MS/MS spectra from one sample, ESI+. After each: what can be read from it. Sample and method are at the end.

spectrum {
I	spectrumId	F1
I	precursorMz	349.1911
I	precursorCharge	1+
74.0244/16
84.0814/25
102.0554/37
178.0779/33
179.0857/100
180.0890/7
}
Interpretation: Tentative composition C22H25N2O2+. Another ion of the same compound would help confirm this. Estimated probability 0.82. Observed at 5.8 min. Collision energy 55.
Annotated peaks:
74.0244 C2H4NO2+
84.0814 C5H10N+
102.0554 C4H8NO2+
178.0779 C14H10+•
179.0857 C14H11+

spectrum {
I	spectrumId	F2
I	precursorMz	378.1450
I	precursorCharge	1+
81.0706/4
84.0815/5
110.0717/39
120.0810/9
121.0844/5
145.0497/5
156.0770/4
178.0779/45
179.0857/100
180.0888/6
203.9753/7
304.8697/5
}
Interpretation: Ion C21H20N3O4+, likely [M+H]+ of C21H19N3O4; structure open. Estimated probability 0.93. Observed at 4.2 min. Collision energy 55.
Annotated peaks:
81.0706 C6H9+
84.0815 C5H10N+
110.0717 C5H8N3+
120.0810 C8H10N+
145.0497 C6H9O4+
156.0770 C6H10N3O2+
178.0779 C14H10+•
179.0857 C14H11+
Structure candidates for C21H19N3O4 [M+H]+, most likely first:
O=C(NC(Cc1cnc[nH]1)C(=O)O)OCC1c2ccccc2-c2ccccc21: 54%
NC(Cc1cnc[nH]1)(C(=O)O)C(=O)OCC1c2ccccc2-c2ccccc21: 4%
O=C(NC(Cc1ccn[nH]1)C(=O)O)OCC1c2ccccc2-c2ccccc21: 4%
O=C(NC(Cn1cccn1)C(=O)O)OCC1c2ccccc2-c2ccccc21: 3%
something else: 35%

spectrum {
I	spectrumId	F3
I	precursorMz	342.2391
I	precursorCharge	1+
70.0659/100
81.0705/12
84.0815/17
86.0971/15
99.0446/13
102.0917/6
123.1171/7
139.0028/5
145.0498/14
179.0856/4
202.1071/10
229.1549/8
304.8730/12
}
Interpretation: Ion C17H32N3O4+, likely [M+H]+ of C17H31N3O4; structure open. Estimated probability 0.94. Observed at 4.2 min. Collision energy 55.
Annotated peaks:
70.0659 C4H8N+
81.0705 C6H9+
84.0815 C5H10N+
86.0971 C5H12N+
99.0446 C5H7O2+
102.0917 C5H12NO+
123.1171 C9H15+
145.0498 C6H9O4+
179.0856 C14H11+
202.1071 C9H16NO4+
229.1549 C11H21N2O3+

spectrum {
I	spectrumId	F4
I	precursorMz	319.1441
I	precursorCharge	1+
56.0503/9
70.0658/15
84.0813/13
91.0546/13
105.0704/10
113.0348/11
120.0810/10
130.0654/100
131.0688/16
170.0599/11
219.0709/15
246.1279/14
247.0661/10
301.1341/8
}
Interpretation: Tentative composition C20H19N2O2+. Estimated probability 0.57. Observed at 5.1 min. Collision energy 55.
Annotated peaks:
56.0503 C3H6N+
70.0658 C4H8N+
84.0813 C5H10N+
91.0546 C7H7+
105.0704 C8H9+
113.0348 C4H5N2O2+
120.0810 C8H10N+
130.0654 C9H8N+
170.0599 C11H8NO+
246.1279 C18H16N+ loss of C2H3NO2
301.1341 C20H17N2O+ loss of H2O

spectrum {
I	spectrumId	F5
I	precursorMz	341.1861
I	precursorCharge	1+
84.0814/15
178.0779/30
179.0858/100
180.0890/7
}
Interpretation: Ion formula C20H25N2O3+; adduct and structure open. Likely class: Fluorenes. Estimated probability 0.95. Observed at 5.6 min. Collision energy 55.
Annotated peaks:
84.0814 C5H10N+
178.0779 C14H10+•
179.0858 C14H11+

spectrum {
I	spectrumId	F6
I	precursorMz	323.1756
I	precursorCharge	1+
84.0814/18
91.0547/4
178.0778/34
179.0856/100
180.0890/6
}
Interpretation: Ion formula C20H23N2O2+; adduct and structure open. Another ion of the same compound would help confirm this. Estimated probability 0.90. Observed at 5.7 min. Collision energy 55.
Annotated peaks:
84.0814 C5H10N+
91.0547 C7H7+
178.0778 C14H10+•
179.0856 C14H11+

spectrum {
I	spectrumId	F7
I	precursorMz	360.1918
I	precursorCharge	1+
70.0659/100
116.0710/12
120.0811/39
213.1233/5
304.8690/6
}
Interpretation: Ion C19H26N3O4+, likely [M+H]+ of C19H25N3O4; structure open. Estimated probability 0.99. Observed at 4.0 min. Collision energy 55.
Annotated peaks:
70.0659 C4H8N+
116.0710 C5H10NO2+
120.0811 C8H10N+
213.1233 C10H17N2O3+
Structure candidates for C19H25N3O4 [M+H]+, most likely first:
Phe-Pro-Pro, NC(Cc1ccccc1)C(=O)N1CCCC1C(=O)N1CCCC1C(=O)O: 32%
something else: 68%

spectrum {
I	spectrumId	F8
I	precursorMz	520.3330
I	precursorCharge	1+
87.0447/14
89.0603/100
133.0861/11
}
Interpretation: Best structure, with high confidence: undecaethylene glycol, OCCOCCOCCOCCOCCOCCOCCOCCOCCOCCOCCO (C22H46O12, [M+NH4]+). Estimated probability 0.92. Observed at 4.4 min. Collision energy 55.
Annotated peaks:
87.0447 C4H7O2+
89.0603 C4H9O2+ (piece *CCOCCO)
133.0861 C6H13O3+ (piece *CCOCCOCCO)
Structure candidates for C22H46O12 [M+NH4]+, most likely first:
undecaethylene glycol, OCCOCCOCCOCCOCCOCCOCCOCCOCCOCCOCCO: 92%
something else: 8%

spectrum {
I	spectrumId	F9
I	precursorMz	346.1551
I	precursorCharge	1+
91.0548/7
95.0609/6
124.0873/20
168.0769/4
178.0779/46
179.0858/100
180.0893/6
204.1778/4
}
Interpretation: Ion C21H20N3O2+, likely [M+H]+ of C21H19N3O2; structure open. Estimated probability 0.83. Observed at 5.5 min. Collision energy 55.
Annotated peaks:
91.0548 C7H7+
95.0609 C5H7N2+
124.0873 C6H10N3+
168.0769 C7H10N3O2+
178.0779 C14H10+•
179.0858 C14H11+
Structure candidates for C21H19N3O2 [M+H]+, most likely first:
C=Nc1cc(NC(=O)OCC2c3ccccc3-c3ccccc32)n(C)c1: 5%
O=C(OCC1c2ccccc2-c2ccccc21)N1CCc2[nH]ncc2C1 (in silico): 4%
O=C(NCC=Cc1cn[nH]c1)OCC1c2ccccc2-c2ccccc21: 3%
something else: 88%

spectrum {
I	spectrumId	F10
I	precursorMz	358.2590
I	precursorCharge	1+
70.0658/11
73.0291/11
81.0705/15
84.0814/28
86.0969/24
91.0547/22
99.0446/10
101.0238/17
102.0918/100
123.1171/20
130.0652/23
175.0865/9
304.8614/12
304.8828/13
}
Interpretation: Ion formula C19H36NO5+; adduct and structure open. Estimated probability 0.90. Observed at 5.2 min. Collision energy 55.
Annotated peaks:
70.0658 C4H8N+
73.0291 C3H5O2+
81.0705 C6H9+
84.0814 C5H10N+
86.0969 C5H12N+
91.0547 C7H7+
99.0446 C5H7O2+
101.0238 C4H5O3+
102.0918 C5H12NO+
123.1171 C9H15+
130.0652 C9H8N+

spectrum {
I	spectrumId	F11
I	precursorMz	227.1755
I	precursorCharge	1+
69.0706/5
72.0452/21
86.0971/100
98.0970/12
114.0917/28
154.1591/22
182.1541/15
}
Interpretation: Ion formula C12H23N2O2+; adduct and structure open. Estimated probability 1.00. Observed at 5.9 min. Collision energy 55.
Annotated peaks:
69.0706 C5H9+
72.0452 C3H6NO+
86.0971 C5H12N+
98.0970 C6H12N+
114.0917 C6H12NO+
154.1591 C10H20N+ loss of C2H3NO2
182.1541 C11H20NO+ loss of CH3NO

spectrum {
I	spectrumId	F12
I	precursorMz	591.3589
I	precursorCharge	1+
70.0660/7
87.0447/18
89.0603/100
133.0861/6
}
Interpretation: Best structure, with high confidence: HO-PEG13-OH, OCCOCCOCCOCCOCCOCCOCCOCCOCCOCCOCCOCCOCCO (C26H54O14, [M+H]+). Estimated probability 0.90. Observed at 4.7 min. Collision energy 55.
Annotated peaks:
87.0447 C4H7O2+
89.0603 C4H9O2+ (piece *CCOCCO)
133.0861 C6H13O3+ (piece *CCOCCOCCO)
Structure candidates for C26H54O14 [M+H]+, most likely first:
HO-PEG13-OH, OCCOCCOCCOCCOCCOCCOCCOCCOCCOCCOCCOCCOCCO: 90%
something else: 10%

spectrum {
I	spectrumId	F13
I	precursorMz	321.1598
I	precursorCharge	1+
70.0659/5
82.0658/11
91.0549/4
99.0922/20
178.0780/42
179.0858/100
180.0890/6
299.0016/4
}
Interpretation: Tentative composition C20H21N2O2+. Estimated probability 0.65. Observed at 5.5 min. Collision energy 55.
Annotated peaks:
70.0659 C4H8N+
82.0658 C5H8N+
91.0549 C7H7+
99.0922 C5H11N2+
178.0780 C14H10+•
179.0858 C14H11+

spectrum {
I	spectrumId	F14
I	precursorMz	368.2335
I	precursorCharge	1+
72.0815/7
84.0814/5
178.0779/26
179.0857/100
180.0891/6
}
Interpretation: Tentative composition C22H30N3O2+. Estimated probability 0.68. Observed at 4.7 min. Collision energy 55.
Annotated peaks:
72.0815 C4H10N+
84.0814 C5H10N+
178.0779 C14H10+•
179.0857 C14H11+
Structure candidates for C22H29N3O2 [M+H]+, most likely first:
NCCCCN(CCCN)C(=O)OCC1c2ccccc2-c2ccccc21: 10%
NCCCNCCCCNC(=O)OCC1c2ccccc2-c2ccccc21 (in silico): 9%
NCCCCNCCCNC(=O)OCC1c2ccccc2-c2ccccc21 (in silico): 4%
something else: 77%

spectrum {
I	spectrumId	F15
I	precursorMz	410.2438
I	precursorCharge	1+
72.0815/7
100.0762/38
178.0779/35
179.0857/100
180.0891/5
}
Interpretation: Tentative composition C24H32N3O3+. Likely class: Fluorenes. Estimated probability 0.63. Observed at 5.7 min. Collision energy 55.
Annotated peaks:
72.0815 C4H10N+
100.0762 C5H10NO+
178.0779 C14H10+•
179.0857 C14H11+

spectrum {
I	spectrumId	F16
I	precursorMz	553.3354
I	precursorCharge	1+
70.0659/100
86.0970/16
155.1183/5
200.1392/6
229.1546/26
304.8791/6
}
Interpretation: Ion C26H45N6O7+, likely [M+H]+ of C26H44N6O7; structure open. Estimated probability 0.95. Observed at 4.4 min. Collision energy 55.
Annotated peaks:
70.0659 C4H8N+
86.0970 C5H12N+
155.1183 C8H15N2O+
229.1546 C11H21N2O3+

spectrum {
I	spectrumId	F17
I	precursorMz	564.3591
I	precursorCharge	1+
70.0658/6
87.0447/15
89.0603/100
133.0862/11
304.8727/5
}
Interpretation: Best structure, with high confidence: dodecaethylene glycol, OCCOCCOCCOCCOCCOCCOCCOCCOCCOCCOCCOCCO (C24H50O13, [M+NH4]+). Likely class: Organooxygen compounds. Estimated probability 0.92. Observed at 4.6 min. Collision energy 55.
Annotated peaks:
87.0447 C4H7O2+
89.0603 C4H9O2+ (piece *CCOCCO)
133.0862 C6H13O3+ (piece *CCOCCOCCO)
Structure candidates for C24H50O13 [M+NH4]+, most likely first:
dodecaethylene glycol, OCCOCCOCCOCCOCCOCCOCCOCCOCCOCCOCCOCCO: 92%
something else: 8%

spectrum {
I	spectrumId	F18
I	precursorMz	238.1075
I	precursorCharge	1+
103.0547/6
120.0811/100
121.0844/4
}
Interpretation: Ion formula C12H16NO4+; adduct and structure open. Estimated probability 1.00. Observed at 5.0 min. Collision energy 55.
Annotated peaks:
103.0547 C8H7+
120.0811 C8H10N+

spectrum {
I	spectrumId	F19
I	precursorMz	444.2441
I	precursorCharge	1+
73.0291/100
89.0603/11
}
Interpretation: Ion C18H38NO11+, likely [M+NH4]+ of C18H34O11; structure open. Likely class: Carboxylic acids and derivatives. Estimated probability 0.79. Observed at 5.3 min. Collision energy 55.
Annotated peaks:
73.0291 C3H5O2+
89.0603 C4H9O2+
Structure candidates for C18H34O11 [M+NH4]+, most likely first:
O=C(O)CCOCCOCCOCCOCCOCCOCCOCCC(=O)O: 15%
O=COCCOCCOCCOCCOCCOCCOCCOCCOC=O (in silico): 14%
something else: 71%

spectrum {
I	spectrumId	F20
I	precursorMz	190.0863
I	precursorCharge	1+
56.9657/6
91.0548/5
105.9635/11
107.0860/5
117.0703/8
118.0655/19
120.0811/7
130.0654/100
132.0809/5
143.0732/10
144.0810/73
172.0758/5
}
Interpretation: Ion C11H12NO2+, likely [M+H]+ of C11H11NO2; structure open. Estimated probability 0.93. Observed at 4.7 min. Collision energy 55.
Annotated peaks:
91.0548 C7H7+ loss of C4H5NO2
107.0860 C8H11+ loss of C3HNO2
117.0703 C9H9+ loss of C2H3NO2
118.0655 C8H8N+ loss of C3H4O2
120.0811 C8H10N+ loss of C3H2O2
130.0654 C9H8N+ loss of C2H4O2
132.0809 C9H10N+ loss of C2H2O2
143.0732 C10H9N+•
144.0810 C10H10N+ loss of CH2O2
172.0758 C11H10NO+ loss of H2O
Structure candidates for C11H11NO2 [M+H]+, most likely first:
2-hydroxy-3-(1H-indol-3-yl)propanal, O=CC(O)Cc1c[nH]c2ccccc12: 15%
something else: 85%

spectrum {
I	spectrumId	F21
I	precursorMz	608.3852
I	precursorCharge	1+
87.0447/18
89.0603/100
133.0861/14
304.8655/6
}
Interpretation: Best structure, with high confidence: HO-PEG13-OH, OCCOCCOCCOCCOCCOCCOCCOCCOCCOCCOCCOCCOCCO (C26H54O14, [M+NH4]+). Estimated probability 0.94. Observed at 4.6 min. Collision energy 55.
Annotated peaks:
87.0447 C4H7O2+
89.0603 C4H9O2+ (piece *CCOCCO)
133.0861 C6H13O3+ (piece *CCOCCOCCO)
Structure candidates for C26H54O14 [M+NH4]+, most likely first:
HO-PEG13-OH, OCCOCCOCCOCCOCCOCCOCCOCCOCCOCCOCCOCCOCCO: 94%
something else: 6%

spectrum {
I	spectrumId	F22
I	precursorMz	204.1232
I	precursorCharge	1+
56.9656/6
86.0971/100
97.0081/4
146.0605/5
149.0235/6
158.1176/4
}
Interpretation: Ion formula C9H18NO4+; adduct and structure open. Estimated probability 0.99. Observed at 4.6 min. Collision energy 55.
Annotated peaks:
86.0971 C5H12N+
158.1176 C8H16NO2+ loss of CH2O2

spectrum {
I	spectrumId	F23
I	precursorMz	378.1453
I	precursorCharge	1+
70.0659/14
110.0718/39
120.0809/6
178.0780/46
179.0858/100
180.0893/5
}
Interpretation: Ion C21H20N3O4+, likely [M+H]+ of C21H19N3O4; structure open. Estimated probability 0.94. Observed at 4.7 min. Collision energy 55.
Annotated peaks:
70.0659 C4H8N+
110.0718 C5H8N3+
120.0809 C8H10N+
178.0780 C14H10+•
179.0858 C14H11+
Structure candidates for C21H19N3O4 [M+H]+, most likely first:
O=C(NC(Cc1cnc[nH]1)C(=O)O)OCC1c2ccccc2-c2ccccc21: 55%
NC(Cc1cnc[nH]1)(C(=O)O)C(=O)OCC1c2ccccc2-c2ccccc21: 4%
O=C(NC(Cc1ccn[nH]1)C(=O)O)OCC1c2ccccc2-c2ccccc21: 4%
O=C(NC(Cn1cccn1)C(=O)O)OCC1c2ccccc2-c2ccccc21: 3%
something else: 34%

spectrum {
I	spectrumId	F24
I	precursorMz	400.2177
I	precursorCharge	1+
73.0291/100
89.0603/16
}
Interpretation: Tentative composition C16H34NO10+. Estimated probability 0.65. Observed at 5.1 min. Collision energy 55.
Annotated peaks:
73.0291 C3H5O2+
89.0603 C4H9O2+
Structure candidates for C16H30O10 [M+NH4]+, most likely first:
O=C(O)CCOCCOCCOCCOCCOCCOCCC(=O)O: 38%
O=COCCOCCOCCOCCOCCOCCOCCOC=O (in silico): 3%
something else: 59%

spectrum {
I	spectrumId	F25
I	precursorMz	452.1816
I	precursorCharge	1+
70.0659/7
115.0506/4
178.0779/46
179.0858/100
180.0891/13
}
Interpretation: Tentative composition C24H26N3O6+. Estimated probability 0.66. Observed at 5.9 min. Collision energy 55.
Annotated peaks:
70.0659 C4H8N+
115.0506 C4H7N2O2+
178.0779 C14H10+•
179.0858 C14H11+

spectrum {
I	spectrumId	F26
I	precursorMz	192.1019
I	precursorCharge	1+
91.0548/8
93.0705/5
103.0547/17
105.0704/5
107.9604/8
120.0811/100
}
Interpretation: Ion formula C11H14NO2+; adduct and structure open. Estimated probability 0.99. Observed at 4.9 min. Collision energy 55.
Annotated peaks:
91.0548 C7H7+
93.0705 C7H9+ loss of C4H5NO2
103.0547 C8H7+ loss of C3H7NO2
105.0704 C8H9+ loss of C3H5NO2
120.0811 C8H10N+ loss of C3H4O2

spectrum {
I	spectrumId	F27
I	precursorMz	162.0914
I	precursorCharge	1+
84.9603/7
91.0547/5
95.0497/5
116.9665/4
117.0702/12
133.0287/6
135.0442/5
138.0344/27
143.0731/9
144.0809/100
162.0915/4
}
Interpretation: Ion C10H12NO+, likely [M+H]+ of C10H11NO; structure open. Estimated probability 0.98. Observed at 5.7 min. Collision energy 55.
Annotated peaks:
91.0547 C7H7+ loss of C3H5NO
95.0497 C6H7O+ loss of C4H5N
117.0702 C9H9+ loss of CH3NO
144.0809 C10H10N+ loss of H2O
162.0915 C10H12NO+ (precursor)
Structure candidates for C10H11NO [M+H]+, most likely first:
Indole-3-ethanol, OCCc1c[nH]c2ccccc12: 10%
Dereplicator Identification - Pediculine, CC1C=C(CO)c2ccncc21: 6%
something else: 84%

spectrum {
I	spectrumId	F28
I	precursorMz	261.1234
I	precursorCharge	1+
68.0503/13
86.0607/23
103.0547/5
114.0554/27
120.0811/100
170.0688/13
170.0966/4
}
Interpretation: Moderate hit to cyclo(Phe-4-Hyp), O=C1NC(Cc2ccccc2)C(=O)N2CC(O)CC12; C14H16N2O3 as [M+H]+. The formula is firmer than the structure. Ambiguous: cyclo(-L-Phe-D-6-Hyp) (O=C1C(Cc2ccccc2)NC(=O)C2(O)CCCN12) fits too. Observed at 4.1 min. Collision energy 55.
Annotated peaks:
68.0503 C4H6N+
86.0607 C4H8NO+
103.0547 C8H7+
114.0554 C5H8NO2+
120.0811 C8H10N+

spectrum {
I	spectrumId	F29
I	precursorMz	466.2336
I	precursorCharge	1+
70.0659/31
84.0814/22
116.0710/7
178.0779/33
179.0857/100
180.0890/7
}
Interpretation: Ion formula C26H32N3O5+; adduct and structure open. Likely class: Fluorenes. Estimated probability 0.97. Observed at 5.9 min. Collision energy 55.
Annotated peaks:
70.0659 C4H8N+
84.0814 C5H10N+
116.0710 C5H10NO2+
178.0779 C14H10+•
179.0857 C14H11+

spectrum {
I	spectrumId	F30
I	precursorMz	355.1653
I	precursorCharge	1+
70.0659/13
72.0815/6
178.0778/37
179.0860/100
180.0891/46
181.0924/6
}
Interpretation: Ion C20H23N2O4+, likely [M+H]+ of C20H22N2O4; structure open. Estimated probability 0.94. Observed at 5.9 min. Collision energy 55.
Annotated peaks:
70.0659 C4H8N+
72.0815 C4H10N+
178.0778 C14H10+•
179.0860 C14H11+
Structure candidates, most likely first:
NCCCC(NC(=O)OCC1c2ccccc2-c2ccccc21)C(=O)O as [M+H]+: 17%
NC(CCCNC(=O)OCC1c2ccccc2-c2ccccc21)C(=O)O as [M+H]+: 9%
Fmoc-Pro-OH, O=C(O)C1CCCN1C(=O)OCC1c2ccccc2-c2ccccc21 as [M+NH4]+: 7%
something else: 67%

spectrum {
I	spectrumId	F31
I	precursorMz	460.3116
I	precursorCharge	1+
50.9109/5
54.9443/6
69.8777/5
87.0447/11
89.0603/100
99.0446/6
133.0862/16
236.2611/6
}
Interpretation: Ion C20H46NO10+, likely [M+NH4]+ of C20H42O10; structure open. Likely class: Organooxygen compounds. Estimated probability 0.94. Observed at 4.1 min. Collision energy 55.
Annotated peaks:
87.0447 C4H7O2+
89.0603 C4H9O2+
99.0446 C5H7O2+
133.0862 C6H13O3+
Structure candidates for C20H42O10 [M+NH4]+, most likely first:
OCCOCCOCCOCCOCCCCOCCOCCOCCOCCO: 48%
PEG-10EO, CCOCCOCCOCCOCCOCCOCCOCCOCCOCCO: 8%
something else: 44%

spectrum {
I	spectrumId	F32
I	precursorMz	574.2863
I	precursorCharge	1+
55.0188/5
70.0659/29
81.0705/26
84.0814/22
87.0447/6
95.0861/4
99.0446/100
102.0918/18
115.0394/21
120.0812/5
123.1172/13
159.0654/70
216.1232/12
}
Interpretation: Tentative composition C27H44NO12+. Estimated probability 0.88. Observed at 5.3 min. Collision energy 55.
Annotated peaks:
55.0188 C3H3O+
81.0705 C6H9+
87.0447 C4H7O2+
95.0861 C7H11+
99.0446 C5H7O2+
115.0394 C5H7O3+
123.1172 C9H15+
159.0654 C7H11O4+
216.1232 C10H18NO4+

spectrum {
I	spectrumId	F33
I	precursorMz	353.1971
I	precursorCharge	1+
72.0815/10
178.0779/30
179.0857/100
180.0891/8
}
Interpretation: Ion C20H25N4O2+, likely [M+H]+ of C20H24N4O2; structure open. Estimated probability 0.91. Observed at 5.8 min. Collision energy 55.
Annotated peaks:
72.0815 C4H10N+
178.0779 C14H10+•
179.0857 C14H11+
Structure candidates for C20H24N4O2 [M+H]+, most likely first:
N=C(N)NCCCCNC(=O)OCC1c2ccccc2-c2ccccc21 (in silico): 22%
something else: 78%

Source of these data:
Organism or sample type: Bacteroides thetaiotaomicron
Instrument: Thermo Q-Exactive HF
This injection: material: microbial cells; time: 24 h; strain: ATCC 29148; method: Fmoc-derivatization-LC-HRMS; treatment: 13C-labelled inulin tracer
Project: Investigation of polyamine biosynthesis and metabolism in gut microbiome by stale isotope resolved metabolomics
